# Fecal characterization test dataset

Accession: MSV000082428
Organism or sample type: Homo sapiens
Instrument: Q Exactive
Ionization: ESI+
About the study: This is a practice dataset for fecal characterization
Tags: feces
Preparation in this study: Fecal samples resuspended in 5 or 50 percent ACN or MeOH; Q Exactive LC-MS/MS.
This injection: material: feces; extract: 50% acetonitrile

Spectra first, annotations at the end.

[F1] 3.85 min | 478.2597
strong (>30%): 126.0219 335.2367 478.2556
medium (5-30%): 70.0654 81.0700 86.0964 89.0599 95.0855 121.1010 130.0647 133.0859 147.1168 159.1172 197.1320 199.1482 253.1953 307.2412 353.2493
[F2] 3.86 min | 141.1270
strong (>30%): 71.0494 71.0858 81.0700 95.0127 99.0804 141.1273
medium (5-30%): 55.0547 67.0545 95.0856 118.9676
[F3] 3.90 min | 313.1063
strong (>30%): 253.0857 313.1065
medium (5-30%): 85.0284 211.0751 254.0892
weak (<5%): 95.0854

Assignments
F1 (478.2597): Tentative composition C26H40NO5S+. (p = 0.77).
Peak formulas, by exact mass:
  70.0654 C4H8N+
  81.0700 C6H9+
  86.0964 C5H12N+
  95.0855 C7H11+
  121.1010 C9H13+
  126.0219 C2H8NO3S+
  130.0647 C9H8N+
  147.1168 C11H15+
  159.1172 C12H15+
  197.1320 C15H17+
  199.1482 C15H19+
  253.1953 C19H25+
  307.2412 C23H31+ loss of C3H9NO5S
  335.2367 C24H31O+ loss of C2H9NO4S
  353.2493 C21H37O2S+ loss of C5H3NO3
F2 (141.1270): Ion C9H17O+, likely [M+H]+ of C9H16O; structure open.
Peak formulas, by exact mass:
  55.0547 C4H7+ loss of C5H10O
  67.0545 C5H7+ loss of C4H10O
  71.0494 C4H7O+ loss of C5H10
  71.0858 C5H11+ loss of C4H6O
  81.0700 C6H9+ loss of C3H8O
  95.0856 C7H11+ loss of C2H6O
  99.0804 C6H11O+ loss of C3H6
  141.1273 C9H17O+ precursor
Ranked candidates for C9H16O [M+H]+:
  0.12 1-Nonen-4-one, C=CCC(=O)CCCCC
  0.88 none of these
F3 (313.1063): Tentative composition C18H17O5+. (p = 0.63).
Peak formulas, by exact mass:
  85.0284 C4H5O2+
  95.0854 C7H11+
  211.0751 C14H11O2+ loss of C4H6O3
  253.0857 C16H13O3+ loss of C2H4O2
  313.1065 C18H17O5+ precursor
